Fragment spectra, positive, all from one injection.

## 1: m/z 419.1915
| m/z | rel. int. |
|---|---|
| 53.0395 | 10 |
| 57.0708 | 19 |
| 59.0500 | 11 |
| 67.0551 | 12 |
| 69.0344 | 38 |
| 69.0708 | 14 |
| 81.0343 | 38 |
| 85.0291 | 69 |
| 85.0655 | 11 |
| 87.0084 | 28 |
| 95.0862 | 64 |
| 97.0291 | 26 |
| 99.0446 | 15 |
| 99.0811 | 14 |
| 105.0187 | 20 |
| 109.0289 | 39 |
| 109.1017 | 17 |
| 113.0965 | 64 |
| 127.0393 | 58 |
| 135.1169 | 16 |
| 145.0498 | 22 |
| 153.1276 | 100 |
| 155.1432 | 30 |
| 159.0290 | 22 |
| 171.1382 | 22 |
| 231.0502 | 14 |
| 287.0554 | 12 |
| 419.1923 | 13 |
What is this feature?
Ion formula C19H31O10+; adduct and structure open. Collision energy 27.5.
Assigned peaks: m/z 419.1923 C19H31O10+ precursor; m/z 231.0502 C9H11O7+; m/z 171.1382 C10H19O2+; m/z 159.0290 C6H7O5+; m/z 155.1432 C10H19O+; m/z 153.1276 C10H17O+; m/z 145.0498 C6H9O4+; m/z 135.1169 C10H15+; m/z 127.0393 C6H7O3+; m/z 113.0965 C7H13O+; m/z 109.1017 C8H13+; m/z 109.0289 C6H5O2+; m/z 105.0187 C3H5O4+; m/z 99.0811 C6H11O+; m/z 99.0446 C5H7O2+; m/z 97.0291 C5H5O2+; m/z 95.0862 C7H11+; m/z 87.0084 C3H3O3+; m/z 85.0655 C5H9O+; m/z 85.0291 C4H5O2+; m/z 81.0343 C5H5O+; m/z 69.0708 C5H9+; m/z 69.0344 C4H5O+; m/z 67.0551 C5H7+; m/z 59.0500 C3H7O+; m/z 57.0708 C4H9+; m/z 53.0395 C4H5+

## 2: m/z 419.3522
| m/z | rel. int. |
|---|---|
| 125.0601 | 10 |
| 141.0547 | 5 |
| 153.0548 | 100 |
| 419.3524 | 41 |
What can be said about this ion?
Ion C27H47O3+, likely [M+H]+ of C27H46O3; structure open. Collision energy 27.5.
Assigned peaks: m/z 419.3524 C27H47O3+ precursor; m/z 153.0548 C8H9O3+; m/z 141.0547 C7H9O3+; m/z 125.0601 C7H9O2+
Chance of each structure for C27H46O3 [M+H]+: CCCCCCCCCCCCCCCCCCCCC1=CC(=O)C=C(OC)C1=O (in silico): 8%; COc1c(O)cc(O)cc1CCC(C)CCCC(C)CCCC(C)CCC=C(C)C: 4%; not listed: 88%

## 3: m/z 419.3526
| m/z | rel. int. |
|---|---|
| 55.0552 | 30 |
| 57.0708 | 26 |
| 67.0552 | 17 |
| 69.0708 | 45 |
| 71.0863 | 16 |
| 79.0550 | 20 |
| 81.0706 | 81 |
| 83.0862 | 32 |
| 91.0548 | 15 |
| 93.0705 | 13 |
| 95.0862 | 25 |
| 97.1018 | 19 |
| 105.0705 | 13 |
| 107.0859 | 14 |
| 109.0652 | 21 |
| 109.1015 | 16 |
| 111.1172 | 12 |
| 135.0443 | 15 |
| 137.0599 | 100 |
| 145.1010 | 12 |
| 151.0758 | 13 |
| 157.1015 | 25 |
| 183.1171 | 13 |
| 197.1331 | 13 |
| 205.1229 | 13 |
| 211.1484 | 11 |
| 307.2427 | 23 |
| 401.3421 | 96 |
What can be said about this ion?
Ion formula C27H47O3+; adduct and structure open. Likely class: Prenol lipids. Collision energy 27.5.
Assigned peaks: m/z 401.3421 C27H45O2+ loss of H2O; m/z 211.1484 C16H19+; m/z 205.1229 C13H17O2+; m/z 197.1331 C15H17+; m/z 183.1171 C14H15+; m/z 157.1015 C12H13+; m/z 151.0758 C9H11O2+; m/z 145.1010 C11H13+; m/z 137.0599 C8H9O2+; m/z 135.0443 C8H7O2+; m/z 111.1172 C8H15+; m/z 109.1015 C8H13+; m/z 109.0652 C7H9O+; m/z 107.0859 C8H11+; m/z 105.0705 C8H9+; m/z 97.1018 C7H13+; m/z 95.0862 C7H11+; m/z 93.0705 C7H9+; m/z 91.0548 C7H7+; m/z 83.0862 C6H11+; m/z 81.0706 C6H9+; m/z 79.0550 C6H7+; m/z 71.0863 C5H11+; m/z 69.0708 C5H9+; m/z 67.0552 C5H7+; m/z 57.0708 C4H9+; m/z 55.0552 C4H7+

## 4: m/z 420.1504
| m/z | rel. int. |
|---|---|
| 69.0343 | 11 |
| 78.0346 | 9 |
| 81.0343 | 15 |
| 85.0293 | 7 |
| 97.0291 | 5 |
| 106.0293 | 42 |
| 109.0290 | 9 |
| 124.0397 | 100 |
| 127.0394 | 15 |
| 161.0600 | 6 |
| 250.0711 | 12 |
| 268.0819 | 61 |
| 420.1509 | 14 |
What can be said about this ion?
Ion formula C17H26NO11+; adduct and structure open. Likely class: Fatty Acyls. Collision energy 27.5.
Assigned peaks: m/z 420.1509 C17H26NO11+ precursor; m/z 268.0819 C12H14NO6+; m/z 161.0600 C10H9O2+; m/z 127.0394 C6H7O3+; m/z 124.0397 C6H6NO2+; m/z 109.0290 C6H5O2+; m/z 106.0293 C6H4NO+; m/z 97.0291 C5H5O2+; m/z 85.0293 C4H5O2+; m/z 81.0343 C5H5O+; m/z 78.0346 C5H4N+; m/z 69.0343 C4H5O+

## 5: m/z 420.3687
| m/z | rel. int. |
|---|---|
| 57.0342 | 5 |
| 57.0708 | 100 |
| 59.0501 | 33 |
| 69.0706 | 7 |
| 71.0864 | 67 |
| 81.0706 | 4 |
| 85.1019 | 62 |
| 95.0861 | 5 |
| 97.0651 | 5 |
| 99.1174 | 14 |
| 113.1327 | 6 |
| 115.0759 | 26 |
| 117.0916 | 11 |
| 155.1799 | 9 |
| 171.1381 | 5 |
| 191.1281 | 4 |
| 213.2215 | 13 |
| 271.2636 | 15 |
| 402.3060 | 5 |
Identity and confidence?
Ion C23H50NO5+, likely [M+NH4]+ of C23H46O5; structure open. Collision energy 27.5.
Assigned peaks: m/z 271.2636 C17H35O2+; m/z 213.2215 C14H29O+; m/z 191.1281 C9H19O4+; m/z 171.1381 C10H19O2+; m/z 155.1799 C11H23+; m/z 117.0916 C6H13O2+; m/z 115.0759 C6H11O2+; m/z 113.1327 C8H17+; m/z 99.1174 C7H15+; m/z 97.0651 C6H9O+; m/z 95.0861 C7H11+; m/z 85.1019 C6H13+; m/z 81.0706 C6H9+; m/z 71.0864 C5H11+; m/z 69.0706 C5H9+; m/z 59.0501 C3H7O+; m/z 57.0708 C4H9+; m/z 57.0342 C3H5O+

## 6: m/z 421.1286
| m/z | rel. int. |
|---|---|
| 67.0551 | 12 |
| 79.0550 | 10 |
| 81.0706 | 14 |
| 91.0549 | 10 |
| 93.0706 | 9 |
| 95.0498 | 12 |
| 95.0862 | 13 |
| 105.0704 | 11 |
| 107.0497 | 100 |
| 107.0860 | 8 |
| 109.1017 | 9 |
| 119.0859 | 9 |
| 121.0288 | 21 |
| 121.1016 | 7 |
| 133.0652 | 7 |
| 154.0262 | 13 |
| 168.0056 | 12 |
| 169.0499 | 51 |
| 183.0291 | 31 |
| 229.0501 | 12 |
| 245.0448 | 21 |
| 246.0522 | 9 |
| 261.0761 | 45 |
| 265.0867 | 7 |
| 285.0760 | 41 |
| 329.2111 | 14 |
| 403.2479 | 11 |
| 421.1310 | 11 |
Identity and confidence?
Tentative composition C24H21O7+. Collision energy 27.5.
Assigned peaks: m/z 421.1310 C24H21O7+ precursor; m/z 285.0760 C16H13O5+; m/z 265.0867 C17H13O3+; m/z 261.0761 C14H13O5+; m/z 245.0448 C13H9O5+; m/z 229.0501 C13H9O4+; m/z 183.0291 C8H7O5+; m/z 169.0499 C8H9O4+; m/z 168.0056 C7H4O5+•; m/z 154.0262 C7H6O4+•; m/z 133.0652 C9H9O+; m/z 121.1016 C9H13+; m/z 121.0288 C7H5O2+; m/z 119.0859 C9H11+; m/z 109.1017 C8H13+; m/z 107.0860 C8H11+; m/z 107.0497 C7H7O+; m/z 105.0704 C8H9+; m/z 95.0862 C7H11+; m/z 95.0498 C6H7O+; m/z 93.0706 C7H9+; m/z 91.0549 C7H7+; m/z 81.0706 C6H9+; m/z 79.0550 C6H7+; m/z 67.0551 C5H7+

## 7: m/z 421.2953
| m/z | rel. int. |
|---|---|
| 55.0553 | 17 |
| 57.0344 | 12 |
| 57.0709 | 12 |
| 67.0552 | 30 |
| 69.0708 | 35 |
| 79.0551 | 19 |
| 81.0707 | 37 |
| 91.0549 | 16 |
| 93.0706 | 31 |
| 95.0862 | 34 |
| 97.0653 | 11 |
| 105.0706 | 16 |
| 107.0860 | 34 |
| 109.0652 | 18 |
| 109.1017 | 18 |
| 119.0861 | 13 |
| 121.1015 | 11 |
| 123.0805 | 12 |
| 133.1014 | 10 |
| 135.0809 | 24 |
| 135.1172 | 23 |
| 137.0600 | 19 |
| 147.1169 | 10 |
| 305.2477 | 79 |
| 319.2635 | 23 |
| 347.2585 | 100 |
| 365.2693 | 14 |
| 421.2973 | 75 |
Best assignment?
Ion formula C25H41O5+; adduct and structure open. Collision energy 27.5.
Assigned peaks: m/z 421.2973 C25H41O5+ precursor; m/z 365.2693 C22H37O4+ loss of C3H4O; m/z 347.2585 C22H35O3+ loss of C3H6O2; m/z 319.2635 C21H35O2+; m/z 305.2477 C20H33O2+; m/z 147.1169 C11H15+; m/z 137.0600 C8H9O2+; m/z 135.1172 C10H15+; m/z 135.0809 C9H11O+; m/z 133.1014 C10H13+; m/z 123.0805 C8H11O+; m/z 121.1015 C9H13+; m/z 119.0861 C9H11+; m/z 109.1017 C8H13+; m/z 109.0652 C7H9O+; m/z 107.0860 C8H11+; m/z 105.0706 C8H9+; m/z 97.0653 C6H9O+; m/z 95.0862 C7H11+; m/z 93.0706 C7H9+; m/z 91.0549 C7H7+; m/z 81.0707 C6H9+; m/z 79.0551 C6H7+; m/z 69.0708 C5H9+; m/z 67.0552 C5H7+; m/z 57.0709 C4H9+; m/z 57.0344 C3H5O+; m/z 55.0553 C4H7+

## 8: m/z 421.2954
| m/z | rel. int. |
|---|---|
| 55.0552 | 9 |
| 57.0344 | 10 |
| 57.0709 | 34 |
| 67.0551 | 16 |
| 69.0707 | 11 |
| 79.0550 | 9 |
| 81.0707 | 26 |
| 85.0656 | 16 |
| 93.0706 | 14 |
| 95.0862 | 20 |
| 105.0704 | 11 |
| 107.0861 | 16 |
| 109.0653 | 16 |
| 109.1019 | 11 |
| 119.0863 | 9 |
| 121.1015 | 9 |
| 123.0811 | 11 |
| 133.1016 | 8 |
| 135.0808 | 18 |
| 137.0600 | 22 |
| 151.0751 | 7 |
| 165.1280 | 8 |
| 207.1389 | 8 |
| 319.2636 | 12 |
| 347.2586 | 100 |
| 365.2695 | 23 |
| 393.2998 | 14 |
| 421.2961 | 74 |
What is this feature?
Ion formula C25H41O5+; adduct and structure open. Collision energy 27.5.
Assigned peaks: m/z 421.2961 C25H41O5+ precursor; m/z 393.2998 C24H41O4+ loss of CO; m/z 365.2695 C22H37O4+ loss of C3H4O; m/z 347.2586 C22H35O3+ loss of C3H6O2; m/z 319.2636 C21H35O2+; m/z 207.1389 C13H19O2+; m/z 165.1280 C11H17O+; m/z 151.0751 C9H11O2+; m/z 137.0600 C8H9O2+; m/z 135.0808 C9H11O+; m/z 133.1016 C10H13+; m/z 123.0811 C8H11O+; m/z 121.1015 C9H13+; m/z 119.0863 C9H11+; m/z 109.1019 C8H13+; m/z 109.0653 C7H9O+; m/z 107.0861 C8H11+; m/z 105.0704 C8H9+; m/z 95.0862 C7H11+; m/z 93.0706 C7H9+; m/z 85.0656 C5H9O+; m/z 81.0707 C6H9+; m/z 79.0550 C6H7+; m/z 69.0707 C5H9+; m/z 67.0551 C5H7+; m/z 57.0709 C4H9+; m/z 57.0344 C3H5O+; m/z 55.0552 C4H7+

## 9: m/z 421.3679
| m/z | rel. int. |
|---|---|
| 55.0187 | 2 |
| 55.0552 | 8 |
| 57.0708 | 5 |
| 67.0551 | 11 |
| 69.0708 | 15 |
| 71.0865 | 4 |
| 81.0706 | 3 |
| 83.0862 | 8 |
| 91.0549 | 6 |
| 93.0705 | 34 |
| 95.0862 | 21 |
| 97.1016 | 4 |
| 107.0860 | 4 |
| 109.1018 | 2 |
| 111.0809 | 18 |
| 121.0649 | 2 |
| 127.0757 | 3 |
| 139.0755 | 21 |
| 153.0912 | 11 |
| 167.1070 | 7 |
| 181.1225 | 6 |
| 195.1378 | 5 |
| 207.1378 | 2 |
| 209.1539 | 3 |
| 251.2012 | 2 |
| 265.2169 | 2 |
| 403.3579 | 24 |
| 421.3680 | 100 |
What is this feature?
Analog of tCFA15 (CC1=C(CCCCCCCCCCCCCCCO)C(C)(C)CCC1=O); mass difference +56.0262, +C3H4O. So [M+H]+ of C27H48O3. The scaffold is a hypothesis. Collision energy 27.5.
Assigned peaks: m/z 421.3680 C27H49O3+ precursor; m/z 403.3579 C27H47O2+ loss of H2O; m/z 207.1378 C13H19O2+; m/z 195.1378 C12H19O2+; m/z 181.1225 C11H17O2+; m/z 167.1070 C10H15O2+; m/z 153.0912 C9H13O2+; m/z 139.0755 C8H11O2+; m/z 111.0809 C7H11O+; m/z 109.1018 C8H13+; m/z 107.0860 C8H11+; m/z 97.1016 C7H13+; m/z 95.0862 C7H11+; m/z 93.0705 C7H9+; m/z 91.0549 C7H7+; m/z 83.0862 C6H11+; m/z 81.0706 C6H9+; m/z 71.0865 C5H11+; m/z 69.0708 C5H9+; m/z 67.0551 C5H7+; m/z 57.0708 C4H9+; m/z 55.0552 C4H7+; m/z 55.0187 C3H3O+

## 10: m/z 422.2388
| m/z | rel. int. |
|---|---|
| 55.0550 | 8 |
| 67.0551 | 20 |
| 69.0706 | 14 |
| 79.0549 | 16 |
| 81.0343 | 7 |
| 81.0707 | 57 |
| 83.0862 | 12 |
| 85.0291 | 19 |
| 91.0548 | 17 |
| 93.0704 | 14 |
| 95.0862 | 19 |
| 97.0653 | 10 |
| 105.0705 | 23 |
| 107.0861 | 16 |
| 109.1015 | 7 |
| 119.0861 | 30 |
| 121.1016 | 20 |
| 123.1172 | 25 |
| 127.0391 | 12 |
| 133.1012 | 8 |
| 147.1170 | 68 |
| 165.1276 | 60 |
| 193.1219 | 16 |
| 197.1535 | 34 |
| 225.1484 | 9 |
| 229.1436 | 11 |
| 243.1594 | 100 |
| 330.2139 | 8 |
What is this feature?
Ion C19H36NO9+, likely [M+NH4]+ of C19H32O9; structure open. Collision energy 27.5.
Assigned peaks: m/z 243.1594 C13H23O4+; m/z 229.1436 C12H21O4+; m/z 225.1484 C13H21O3+; m/z 197.1535 C12H21O2+; m/z 193.1219 C12H17O2+; m/z 165.1276 C11H17O+; m/z 147.1170 C11H15+; m/z 133.1012 C10H13+; m/z 127.0391 C6H7O3+; m/z 123.1172 C9H15+; m/z 121.1016 C9H13+; m/z 119.0861 C9H11+; m/z 109.1015 C8H13+; m/z 107.0861 C8H11+; m/z 105.0705 C8H9+; m/z 97.0653 C6H9O+; m/z 95.0862 C7H11+; m/z 93.0704 C7H9+; m/z 91.0548 C7H7+; m/z 85.0291 C4H5O2+; m/z 83.0862 C6H11+; m/z 81.0707 C6H9+; m/z 81.0343 C5H5O+; m/z 79.0549 C6H7+; m/z 69.0706 C5H9+; m/z 67.0551 C5H7+; m/z 55.0550 C4H7+

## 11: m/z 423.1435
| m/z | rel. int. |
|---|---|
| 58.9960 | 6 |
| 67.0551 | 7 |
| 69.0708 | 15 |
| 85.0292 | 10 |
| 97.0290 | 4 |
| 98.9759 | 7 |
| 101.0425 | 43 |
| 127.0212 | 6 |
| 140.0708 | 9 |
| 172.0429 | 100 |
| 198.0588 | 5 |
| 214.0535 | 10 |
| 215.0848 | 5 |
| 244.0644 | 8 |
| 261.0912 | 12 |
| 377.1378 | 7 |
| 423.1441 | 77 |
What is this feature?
Ion C16H27N2O9S+, likely [M+H]+ of C16H26N2O9S; structure open. Collision energy 27.5.
Assigned peaks: m/z 423.1441 C16H27N2O9S+ precursor; m/z 377.1378 C15H25N2O7S+ loss of CH2O2; m/z 261.0912 C10H17N2O4S+; m/z 244.0644 C10H14NO4S+; m/z 215.0848 C9H15N2O2S+; m/z 214.0535 C9H12NO3S+; m/z 198.0588 C9H12NO2S+; m/z 172.0429 C7H10NO2S+; m/z 140.0708 C7H10NO2+; m/z 127.0212 C6H7OS+; m/z 101.0425 C5H9S+; m/z 97.0290 C5H5O2+; m/z 85.0292 C4H5O2+; m/z 69.0708 C5H9+; m/z 67.0551 C5H7+; m/z 58.9960 C2H3S+

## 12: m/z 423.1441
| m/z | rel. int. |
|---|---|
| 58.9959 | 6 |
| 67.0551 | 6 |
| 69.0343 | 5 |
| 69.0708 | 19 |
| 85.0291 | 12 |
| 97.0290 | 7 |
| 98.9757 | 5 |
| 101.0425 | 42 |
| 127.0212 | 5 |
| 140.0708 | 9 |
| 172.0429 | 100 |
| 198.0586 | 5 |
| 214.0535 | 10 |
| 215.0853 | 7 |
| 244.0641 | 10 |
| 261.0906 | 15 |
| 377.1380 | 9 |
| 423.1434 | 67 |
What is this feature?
Ion C16H27N2O9S+, likely [M+H]+ of C16H26N2O9S; structure open. Collision energy 27.5.
Assigned peaks: m/z 423.1434 C16H27N2O9S+ precursor; m/z 377.1380 C15H25N2O7S+ loss of CH2O2; m/z 261.0906 C10H17N2O4S+; m/z 244.0641 C10H14NO4S+; m/z 215.0853 C9H15N2O2S+; m/z 214.0535 C9H12NO3S+; m/z 198.0586 C9H12NO2S+; m/z 172.0429 C7H10NO2S+; m/z 140.0708 C7H10NO2+; m/z 127.0212 C6H7OS+; m/z 101.0425 C5H9S+; m/z 98.9757 H3O4S+; m/z 97.0290 C5H5O2+; m/z 85.0291 C4H5O2+; m/z 69.0708 C5H9+; m/z 69.0343 C4H5O+; m/z 67.0551 C5H7+; m/z 58.9959 C2H3S+

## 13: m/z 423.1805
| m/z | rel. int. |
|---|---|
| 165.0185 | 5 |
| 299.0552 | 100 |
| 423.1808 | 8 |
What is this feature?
Ion formula C25H27O6+; adduct and structure open. Collision energy 27.5.
Assigned peaks: m/z 423.1808 C25H27O6+ precursor; m/z 299.0552 C16H11O6+; m/z 165.0185 C8H5O4+

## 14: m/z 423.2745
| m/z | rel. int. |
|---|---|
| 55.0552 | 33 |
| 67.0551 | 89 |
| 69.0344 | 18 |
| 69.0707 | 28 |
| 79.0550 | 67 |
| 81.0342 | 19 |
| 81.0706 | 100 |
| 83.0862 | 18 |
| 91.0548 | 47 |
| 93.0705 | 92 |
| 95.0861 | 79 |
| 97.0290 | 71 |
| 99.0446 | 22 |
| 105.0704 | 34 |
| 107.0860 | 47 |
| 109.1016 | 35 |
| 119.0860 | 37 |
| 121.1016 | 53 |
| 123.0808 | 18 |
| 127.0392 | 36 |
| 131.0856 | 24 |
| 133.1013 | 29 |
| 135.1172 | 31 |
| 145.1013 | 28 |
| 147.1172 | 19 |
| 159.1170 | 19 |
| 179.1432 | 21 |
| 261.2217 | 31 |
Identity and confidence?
Ion formula C24H39O6+; adduct and structure open. Collision energy 27.5.
Assigned peaks: m/z 261.2217 C18H29O+; m/z 179.1432 C12H19O+; m/z 159.1170 C12H15+; m/z 147.1172 C11H15+; m/z 145.1013 C11H13+; m/z 135.1172 C10H15+; m/z 133.1013 C10H13+; m/z 131.0856 C10H11+; m/z 127.0392 C6H7O3+; m/z 123.0808 C8H11O+; m/z 121.1016 C9H13+; m/z 119.0860 C9H11+; m/z 109.1016 C8H13+; m/z 107.0860 C8H11+; m/z 105.0704 C8H9+; m/z 99.0446 C5H7O2+; m/z 97.0290 C5H5O2+; m/z 95.0861 C7H11+; m/z 93.0705 C7H9+; m/z 91.0548 C7H7+; m/z 83.0862 C6H11+; m/z 81.0706 C6H9+; m/z 81.0342 C5H5O+; m/z 79.0550 C6H7+; m/z 69.0707 C5H9+; m/z 69.0344 C4H5O+; m/z 67.0551 C5H7+; m/z 55.0552 C4H7+

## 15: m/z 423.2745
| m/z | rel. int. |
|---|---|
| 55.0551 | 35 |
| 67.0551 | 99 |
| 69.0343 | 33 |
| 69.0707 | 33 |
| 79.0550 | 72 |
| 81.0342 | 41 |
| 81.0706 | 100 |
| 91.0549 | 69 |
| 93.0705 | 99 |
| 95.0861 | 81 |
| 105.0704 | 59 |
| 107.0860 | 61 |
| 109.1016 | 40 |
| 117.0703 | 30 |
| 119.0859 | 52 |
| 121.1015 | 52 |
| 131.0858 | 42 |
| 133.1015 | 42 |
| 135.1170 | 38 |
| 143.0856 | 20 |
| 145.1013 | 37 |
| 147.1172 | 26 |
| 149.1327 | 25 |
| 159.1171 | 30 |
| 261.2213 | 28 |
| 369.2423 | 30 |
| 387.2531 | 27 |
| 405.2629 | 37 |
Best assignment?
Ion formula C24H39O6+; adduct and structure open. Collision energy 27.5.
Assigned peaks: m/z 405.2629 C24H37O5+ loss of H2O; m/z 387.2531 C24H35O4+ loss of 2 H2O; m/z 369.2423 C24H33O3+ loss of 3 H2O; m/z 261.2213 C18H29O+; m/z 159.1171 C12H15+; m/z 149.1327 C11H17+; m/z 147.1172 C11H15+; m/z 145.1013 C11H13+; m/z 143.0856 C11H11+; m/z 135.1170 C10H15+; m/z 133.1015 C10H13+; m/z 131.0858 C10H11+; m/z 121.1015 C9H13+; m/z 119.0859 C9H11+; m/z 117.0703 C9H9+; m/z 109.1016 C8H13+; m/z 107.0860 C8H11+; m/z 105.0704 C8H9+; m/z 95.0861 C7H11+; m/z 93.0705 C7H9+; m/z 91.0549 C7H7+; m/z 81.0706 C6H9+; m/z 81.0342 C5H5O+; m/z 79.0550 C6H7+; m/z 69.0707 C5H9+; m/z 69.0343 C4H5O+; m/z 67.0551 C5H7+; m/z 55.0551 C4H7+

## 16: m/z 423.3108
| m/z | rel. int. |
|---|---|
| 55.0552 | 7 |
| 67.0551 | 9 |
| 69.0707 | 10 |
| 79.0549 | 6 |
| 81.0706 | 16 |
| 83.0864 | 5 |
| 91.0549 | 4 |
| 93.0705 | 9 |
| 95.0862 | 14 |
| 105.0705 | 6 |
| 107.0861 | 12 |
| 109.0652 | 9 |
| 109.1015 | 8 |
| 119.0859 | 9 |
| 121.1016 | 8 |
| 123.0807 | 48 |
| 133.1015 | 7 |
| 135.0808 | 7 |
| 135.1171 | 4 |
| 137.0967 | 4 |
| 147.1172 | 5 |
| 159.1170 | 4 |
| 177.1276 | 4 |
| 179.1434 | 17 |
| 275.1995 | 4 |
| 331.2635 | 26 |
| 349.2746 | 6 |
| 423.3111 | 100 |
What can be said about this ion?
Ion C25H43O5+, likely [M+H]+ of C25H42O5; structure open. Collision energy 27.5.
Assigned peaks: m/z 423.3111 C25H43O5+ precursor; m/z 349.2746 C22H37O3+ loss of C3H6O2; m/z 331.2635 C22H35O2+ loss of C3H8O3; m/z 179.1434 C12H19O+; m/z 177.1276 C12H17O+; m/z 159.1170 C12H15+; m/z 147.1172 C11H15+; m/z 137.0967 C9H13O+; m/z 135.1171 C10H15+; m/z 135.0808 C9H11O+; m/z 133.1015 C10H13+; m/z 123.0807 C8H11O+; m/z 121.1016 C9H13+; m/z 119.0859 C9H11+; m/z 109.1015 C8H13+; m/z 109.0652 C7H9O+; m/z 107.0861 C8H11+; m/z 105.0705 C8H9+; m/z 95.0862 C7H11+; m/z 93.0705 C7H9+; m/z 91.0549 C7H7+; m/z 83.0864 C6H11+; m/z 81.0706 C6H9+; m/z 79.0549 C6H7+; m/z 69.0707 C5H9+; m/z 67.0551 C5H7+; m/z 55.0552 C4H7+
Chance of each structure for C25H42O5 [M+H]+: CCCCCc1oc(C=CCCCCCCCCC(=O)OCC(O)CO)c(C)c1C (in silico): 16%; not listed: 84%

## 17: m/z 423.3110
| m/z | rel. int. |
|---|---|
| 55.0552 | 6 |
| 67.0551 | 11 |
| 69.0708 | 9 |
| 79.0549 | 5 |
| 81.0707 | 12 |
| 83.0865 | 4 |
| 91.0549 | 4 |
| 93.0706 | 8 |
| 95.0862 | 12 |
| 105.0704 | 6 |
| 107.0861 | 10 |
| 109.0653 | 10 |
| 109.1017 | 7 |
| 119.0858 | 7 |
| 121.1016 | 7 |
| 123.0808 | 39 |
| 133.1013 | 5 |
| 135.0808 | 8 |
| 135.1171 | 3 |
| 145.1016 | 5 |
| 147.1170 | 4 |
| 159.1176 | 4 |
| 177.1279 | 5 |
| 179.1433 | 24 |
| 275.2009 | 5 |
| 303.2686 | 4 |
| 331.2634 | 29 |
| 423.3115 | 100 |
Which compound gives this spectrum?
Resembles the [M+H]+ spectrum of MG 18:3 (m/z 353.2686); the precursor differs by +C4H6O. Likely C25H42O5, observed as [M+H]+. The link is tentative. Collision energy 27.5.
Assigned peaks: m/z 423.3115 C25H43O5+ precursor; m/z 331.2634 C22H35O2+ loss of C3H8O3; m/z 303.2686 C21H35O+; m/z 179.1433 C12H19O+; m/z 177.1279 C12H17O+; m/z 159.1176 C12H15+; m/z 147.1170 C11H15+; m/z 145.1016 C11H13+; m/z 135.1171 C10H15+; m/z 135.0808 C9H11O+; m/z 133.1013 C10H13+; m/z 121.1016 C9H13+; m/z 119.0858 C9H11+; m/z 109.1017 C8H13+; m/z 107.0861 C8H11+; m/z 105.0704 C8H9+; m/z 95.0862 C7H11+; m/z 93.0706 C7H9+; m/z 91.0549 C7H7+; m/z 83.0865 C6H11+; m/z 81.0707 C6H9+; m/z 79.0549 C6H7+; m/z 69.0708 C5H9+; m/z 67.0551 C5H7+; m/z 55.0552 C4H7+

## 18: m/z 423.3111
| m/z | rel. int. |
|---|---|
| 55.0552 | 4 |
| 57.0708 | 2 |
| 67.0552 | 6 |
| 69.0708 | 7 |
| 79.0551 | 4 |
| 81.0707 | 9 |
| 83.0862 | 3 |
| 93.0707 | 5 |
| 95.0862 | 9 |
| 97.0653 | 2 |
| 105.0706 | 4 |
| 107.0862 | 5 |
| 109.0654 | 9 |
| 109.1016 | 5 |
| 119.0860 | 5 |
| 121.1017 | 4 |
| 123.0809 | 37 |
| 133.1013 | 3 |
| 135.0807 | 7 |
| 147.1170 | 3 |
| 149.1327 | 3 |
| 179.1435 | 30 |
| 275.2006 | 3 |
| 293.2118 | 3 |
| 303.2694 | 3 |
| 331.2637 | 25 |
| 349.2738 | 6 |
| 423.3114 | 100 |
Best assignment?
Ion C25H43O5+, likely [M+H]+ of C25H42O5; structure open. Collision energy 27.5.
Assigned peaks: m/z 423.3114 C25H43O5+ precursor; m/z 349.2738 C22H37O3+ loss of C3H6O2; m/z 331.2637 C22H35O2+ loss of C3H8O3; m/z 303.2694 C21H35O+; m/z 293.2118 C18H29O3+; m/z 275.2006 C18H27O2+; m/z 179.1435 C12H19O+; m/z 149.1327 C11H17+; m/z 147.1170 C11H15+; m/z 135.0807 C9H11O+; m/z 133.1013 C10H13+; m/z 123.0809 C8H11O+; m/z 121.1017 C9H13+; m/z 119.0860 C9H11+; m/z 109.1016 C8H13+; m/z 109.0654 C7H9O+; m/z 107.0862 C8H11+; m/z 105.0706 C8H9+; m/z 97.0653 C6H9O+; m/z 95.0862 C7H11+; m/z 93.0707 C7H9+; m/z 83.0862 C6H11+; m/z 81.0707 C6H9+; m/z 79.0551 C6H7+; m/z 69.0708 C5H9+; m/z 67.0552 C5H7+; m/z 57.0708 C4H9+; m/z 55.0552 C4H7+
Chance of each structure for C25H42O5 [M+H]+: CCCCCc1oc(C=CCCCCCCCCC(=O)OCC(O)CO)c(C)c1C (in silico): 16%; not listed: 84%

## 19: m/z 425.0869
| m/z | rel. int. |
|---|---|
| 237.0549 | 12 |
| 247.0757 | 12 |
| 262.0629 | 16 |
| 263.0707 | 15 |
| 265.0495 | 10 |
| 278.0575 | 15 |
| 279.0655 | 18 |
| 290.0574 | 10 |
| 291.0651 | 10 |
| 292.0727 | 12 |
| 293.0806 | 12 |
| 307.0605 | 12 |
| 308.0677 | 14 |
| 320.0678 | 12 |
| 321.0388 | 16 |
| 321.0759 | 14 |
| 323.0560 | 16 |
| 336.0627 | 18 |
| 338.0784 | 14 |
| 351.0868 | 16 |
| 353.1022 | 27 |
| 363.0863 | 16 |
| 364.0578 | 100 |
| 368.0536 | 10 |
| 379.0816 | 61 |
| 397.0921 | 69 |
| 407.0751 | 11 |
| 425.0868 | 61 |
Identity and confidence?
Ion formula C22H17O9+; adduct and structure open. Collision energy 27.5.
Assigned peaks: m/z 425.0868 C22H17O9+ precursor; m/z 397.0921 C21H17O8+ loss of CO; m/z 379.0816 C21H15O7+ loss of CH2O2; m/z 368.0536 C19H12O8+•; m/z 364.0578 C20H12O7+•; m/z 363.0863 C21H15O6+ loss of CH2O3; m/z 353.1022 C20H17O6+ loss of C2O3; m/z 351.0868 C20H15O6+ loss of C2H2O3; m/z 338.0784 C19H14O6+•; m/z 336.0627 C19H12O6+•; m/z 323.0560 C18H11O6+; m/z 321.0759 C19H13O5+; m/z 320.0678 C19H12O5+•; m/z 308.0677 C18H12O5+•; m/z 307.0605 C18H11O5+; m/z 293.0806 C18H13O4+; m/z 292.0727 C18H12O4+•; m/z 291.0651 C18H11O4+; m/z 290.0574 C18H10O4+•; m/z 279.0655 C17H11O4+; m/z 278.0575 C17H10O4+•; m/z 265.0495 C16H9O4+; m/z 263.0707 C17H11O3+; m/z 262.0629 C17H10O3+•; m/z 247.0757 C17H11O2+; m/z 237.0549 C15H9O3+

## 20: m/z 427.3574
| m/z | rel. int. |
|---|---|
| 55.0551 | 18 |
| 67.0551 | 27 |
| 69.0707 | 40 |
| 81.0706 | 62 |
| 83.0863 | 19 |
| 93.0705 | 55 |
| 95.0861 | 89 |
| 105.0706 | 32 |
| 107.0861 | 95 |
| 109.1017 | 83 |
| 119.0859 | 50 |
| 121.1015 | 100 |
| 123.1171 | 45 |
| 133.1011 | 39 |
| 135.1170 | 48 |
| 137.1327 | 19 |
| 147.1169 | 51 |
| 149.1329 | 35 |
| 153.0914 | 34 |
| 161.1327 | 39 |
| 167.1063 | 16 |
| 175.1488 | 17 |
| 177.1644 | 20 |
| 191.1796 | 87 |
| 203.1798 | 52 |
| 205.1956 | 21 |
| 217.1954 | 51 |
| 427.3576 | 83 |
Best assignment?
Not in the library, but it fragments like 17(21)-Hopen-6-one (CC(C)C1=C2CCC3(C)C(CCC4C5(C)CCCC(C)(C)C5C(=O)CC43C)C2(C)CC1) offset by +1.9793 = +O -CH2. Likely C29H46O2, observed as [M+H]+. The scaffold is a hypothesis. Collision energy 27.5.
Assigned peaks: m/z 427.3576 C29H47O2+ precursor; m/z 217.1954 C16H25+; m/z 205.1956 C15H25+; m/z 203.1798 C15H23+; m/z 191.1796 C14H23+; m/z 177.1644 C13H21+; m/z 175.1488 C13H19+; m/z 167.1063 C10H15O2+; m/z 161.1327 C12H17+; m/z 149.1329 C11H17+; m/z 147.1169 C11H15+; m/z 137.1327 C10H17+; m/z 135.1170 C10H15+; m/z 133.1011 C10H13+; m/z 123.1171 C9H15+; m/z 121.1015 C9H13+; m/z 119.0859 C9H11+; m/z 109.1017 C8H13+; m/z 107.0861 C8H11+; m/z 105.0706 C8H9+; m/z 95.0861 C7H11+; m/z 93.0705 C7H9+; m/z 83.0863 C6H11+; m/z 81.0706 C6H9+; m/z 69.0707 C5H9+; m/z 67.0551 C5H7+; m/z 55.0551 C4H7+

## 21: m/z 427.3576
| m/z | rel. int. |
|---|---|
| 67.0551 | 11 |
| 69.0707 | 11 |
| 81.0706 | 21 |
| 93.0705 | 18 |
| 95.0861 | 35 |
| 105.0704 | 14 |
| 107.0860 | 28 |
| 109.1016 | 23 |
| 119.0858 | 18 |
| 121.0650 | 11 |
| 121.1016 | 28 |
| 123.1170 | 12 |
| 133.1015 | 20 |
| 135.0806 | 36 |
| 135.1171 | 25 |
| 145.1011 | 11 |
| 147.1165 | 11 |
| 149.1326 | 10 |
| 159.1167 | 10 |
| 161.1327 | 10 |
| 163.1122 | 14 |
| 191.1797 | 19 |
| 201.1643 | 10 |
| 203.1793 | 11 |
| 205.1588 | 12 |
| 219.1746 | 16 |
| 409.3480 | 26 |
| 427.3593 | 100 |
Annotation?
Level 3: related to the [M+H-H2O]+ ion of Dipterocarpol, CC(C)=CCCC(C)(O)C1CCC2(C)C1CCC1C3(C)CCC(=O)C(C)(C)C3CCC12C, with +O -CH2 (+1.9793 Da). That gives C29H47O2+. The scaffold is a hypothesis. Collision energy 27.5.
Assigned peaks: m/z 427.3593 C29H47O2+ precursor; m/z 409.3480 C29H45O+ loss of H2O; m/z 219.1746 C15H23O+; m/z 205.1588 C14H21O+; m/z 203.1793 C15H23+; m/z 191.1797 C14H23+; m/z 163.1122 C11H15O+; m/z 161.1327 C12H17+; m/z 159.1167 C12H15+; m/z 149.1326 C11H17+; m/z 147.1165 C11H15+; m/z 145.1011 C11H13+; m/z 135.1171 C10H15+; m/z 135.0806 C9H11O+; m/z 133.1015 C10H13+; m/z 123.1170 C9H15+; m/z 121.1016 C9H13+; m/z 121.0650 C8H9O+; m/z 119.0858 C9H11+; m/z 109.1016 C8H13+; m/z 107.0860 C8H11+; m/z 105.0704 C8H9+; m/z 95.0861 C7H11+; m/z 93.0705 C7H9+; m/z 81.0706 C6H9+; m/z 69.0707 C5H9+; m/z 67.0551 C5H7+

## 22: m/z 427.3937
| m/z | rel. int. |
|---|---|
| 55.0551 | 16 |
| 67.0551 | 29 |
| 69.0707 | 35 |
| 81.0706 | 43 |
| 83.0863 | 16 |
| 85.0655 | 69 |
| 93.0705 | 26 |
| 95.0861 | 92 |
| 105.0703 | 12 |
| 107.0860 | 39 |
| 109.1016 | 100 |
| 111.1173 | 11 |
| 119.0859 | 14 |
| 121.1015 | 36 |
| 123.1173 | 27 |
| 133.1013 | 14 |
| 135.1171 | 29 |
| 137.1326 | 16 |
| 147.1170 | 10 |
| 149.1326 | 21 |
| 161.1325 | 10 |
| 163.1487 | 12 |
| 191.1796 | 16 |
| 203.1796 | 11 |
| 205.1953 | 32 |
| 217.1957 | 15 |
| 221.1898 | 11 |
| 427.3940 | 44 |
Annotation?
Ion C30H51O+, likely [M+H]+ of C30H50O; structure open. Collision energy 27.5.
Assigned peaks: m/z 427.3940 C30H51O+ precursor; m/z 221.1898 C15H25O+; m/z 217.1957 C16H25+; m/z 205.1953 C15H25+; m/z 203.1796 C15H23+; m/z 191.1796 C14H23+; m/z 163.1487 C12H19+; m/z 161.1325 C12H17+; m/z 149.1326 C11H17+; m/z 147.1170 C11H15+; m/z 137.1326 C10H17+; m/z 135.1171 C10H15+; m/z 133.1013 C10H13+; m/z 123.1173 C9H15+; m/z 121.1015 C9H13+; m/z 119.0859 C9H11+; m/z 111.1173 C8H15+; m/z 109.1016 C8H13+; m/z 107.0860 C8H11+; m/z 105.0703 C8H9+; m/z 95.0861 C7H11+; m/z 93.0705 C7H9+; m/z 85.0655 C5H9O+; m/z 83.0863 C6H11+; m/z 81.0706 C6H9+; m/z 69.0707 C5H9+; m/z 67.0551 C5H7+; m/z 55.0551 C4H7+
Chance of each structure for C30H50O [M+H]+: Friedelin, CC1C(=O)CCC2C1(C)CCC1C2(C)CCC2(C)C3CC(C)(C)CCC3(C)CCC12C: 48%; Germanicol, CC1(C)C=C2C3CCC4C5(C)CCC(O)C(C)(C)C5CCC4(C)C3(C)CCC2(C)CC1: 8%; CC1C(=O)CCC2C1(C)CCC1(C)C3(C)CCC4(C)CCC(C)(C)CC4C3CCC21C: 5%; CC1CC(C)(C)CC2C1CCC1(C)C3CCC4(C)C(C)C(=O)CCC4C3(C)CCC21C: 3%; not listed: 36%
